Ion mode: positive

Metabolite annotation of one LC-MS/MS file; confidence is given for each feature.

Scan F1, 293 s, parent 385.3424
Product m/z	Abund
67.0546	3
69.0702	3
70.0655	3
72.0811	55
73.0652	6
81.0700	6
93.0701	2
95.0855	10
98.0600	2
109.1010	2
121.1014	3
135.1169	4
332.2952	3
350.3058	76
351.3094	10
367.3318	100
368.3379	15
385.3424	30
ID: C22H45N2O3+; most likely C22H44N2O3 as [M+H]+. No structure assigned.
Fragment ions: 385.3424 = C22H45N2O3+ precursor; 367.3318 = C22H43N2O2+; 350.3058 = C22H40NO2+; 95.0855 = C7H11+; 81.0700 = C6H9+; 73.0652 = C4H9O+; 72.0811 = C4H10N+

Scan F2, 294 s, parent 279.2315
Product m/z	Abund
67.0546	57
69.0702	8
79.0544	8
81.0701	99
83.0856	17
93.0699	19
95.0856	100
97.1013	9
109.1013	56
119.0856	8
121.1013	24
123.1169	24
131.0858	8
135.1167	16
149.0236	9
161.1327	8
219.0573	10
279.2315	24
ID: Ion formula C18H31O2+; adduct and structure open.
Fragment ions: 279.2315 = C18H31O2+ precursor; 161.1327 = C12H17+; 135.1167 = C10H15+; 131.0858 = C10H11+; 123.1169 = C9H15+; 121.1013 = C9H13+; 119.0856 = C9H11+; 109.1013 = C8H13+; 97.1013 = C7H13+; 95.0856 = C7H11+; 93.0699 = C7H9+; 83.0856 = C6H11+; 81.0701 = C6H9+; 79.0544 = C6H7+; 69.0702 = C5H9+; 67.0546 = C5H7+

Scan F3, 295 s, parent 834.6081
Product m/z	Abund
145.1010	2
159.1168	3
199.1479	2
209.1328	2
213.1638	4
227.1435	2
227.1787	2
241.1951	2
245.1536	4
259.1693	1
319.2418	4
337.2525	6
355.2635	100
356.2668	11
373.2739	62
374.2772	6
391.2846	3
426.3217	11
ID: Ion formula C48H84NO10+; adduct and structure open.
Fragment ions: 426.3217 = C24H44NO5+; 373.2739 = C24H37O3+; 355.2635 = C24H35O2+; 337.2525 = C24H33O+

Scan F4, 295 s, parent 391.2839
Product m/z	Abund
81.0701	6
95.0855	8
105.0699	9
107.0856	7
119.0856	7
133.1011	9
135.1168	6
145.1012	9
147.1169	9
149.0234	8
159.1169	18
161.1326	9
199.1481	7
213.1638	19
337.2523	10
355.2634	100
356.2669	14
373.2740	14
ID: Putatively cholic acid (C24H40O5, [M+H-H2O]+): CC(CCC(=O)O)C1CCC2C3C(O)CC4CC(O)CCC4(C)C3CC(O)C12C Could also be Muricholic acid (CC(CCC(=O)O)C1CCC2C3C(O)C(O)C4CC(O)CCC4(C)C3CCC12C).
Fragment ions: 355.2634 = C24H35O2+; 337.2523 = C24H33O+; 213.1638 = C16H21+; 199.1481 = C15H19+; 161.1326 = C12H17+; 159.1169 = C12H15+; 147.1169 = C11H15+; 145.1012 = C11H13+; 135.1168 = C10H15+; 133.1011 = C10H13+; 119.0856 = C9H11+; 107.0856 = C8H11+; 105.0699 = C8H9+; 95.0855 = C7H11+

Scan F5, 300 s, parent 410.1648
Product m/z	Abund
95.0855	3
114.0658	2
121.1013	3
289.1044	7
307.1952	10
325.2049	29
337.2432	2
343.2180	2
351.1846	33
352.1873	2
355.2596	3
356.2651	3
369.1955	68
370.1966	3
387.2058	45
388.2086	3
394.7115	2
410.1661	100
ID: Unknown.

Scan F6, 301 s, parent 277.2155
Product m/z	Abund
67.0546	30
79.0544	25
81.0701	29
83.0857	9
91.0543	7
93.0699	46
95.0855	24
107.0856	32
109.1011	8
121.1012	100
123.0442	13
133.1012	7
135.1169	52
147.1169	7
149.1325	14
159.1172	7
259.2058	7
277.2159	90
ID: Ion formula C18H29O2+; adduct and structure open. Class: Fatty Acyls.
Fragment ions: 277.2159 = C18H29O2+ precursor; 259.2058 = C18H27O+; 159.1172 = C12H15+; 149.1325 = C11H17+; 147.1169 = C11H15+; 135.1169 = C10H15+; 133.1012 = C10H13+; 123.0442 = C7H7O2+; 121.1012 = C9H13+; 109.1011 = C8H13+; 107.0856 = C8H11+; 95.0855 = C7H11+; 93.0699 = C7H9+; 91.0543 = C7H7+; 83.0857 = C6H11+; 81.0701 = C6H9+; 79.0544 = C6H7+; 67.0546 = C5H7+

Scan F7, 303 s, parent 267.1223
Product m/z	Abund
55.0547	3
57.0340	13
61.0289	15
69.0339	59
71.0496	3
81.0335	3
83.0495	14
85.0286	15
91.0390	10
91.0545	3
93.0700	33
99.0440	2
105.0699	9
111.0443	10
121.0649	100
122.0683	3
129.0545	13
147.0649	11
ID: Ion formula C14H19O5+; adduct and structure open.
Fragment ions: 147.0649 = C6H11O4+; 129.0545 = C6H9O3+; 121.0649 = C8H9O+; 111.0443 = C6H7O2+; 105.0699 = C8H9+; 93.0700 = C7H9+; 91.0390 = C3H7O3+; 85.0286 = C4H5O2+; 83.0495 = C5H7O+; 69.0339 = C4H5O+; 61.0289 = C2H5O2+; 57.0340 = C3H5O+
Chance of each structure for C14H20O6 [M+H-H2O]+: Cc1ccc(C2OC(CO)C(O)C(C(O)CO)O2)cc1 6%; Cc1ccc(C2OCC(O)C(C(O)C(O)CO)O2)cc1 6%; not listed 88%

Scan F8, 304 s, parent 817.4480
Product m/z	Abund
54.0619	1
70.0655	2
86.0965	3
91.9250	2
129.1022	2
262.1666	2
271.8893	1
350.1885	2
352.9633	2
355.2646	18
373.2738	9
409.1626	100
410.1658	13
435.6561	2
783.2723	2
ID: No confident match or formula.
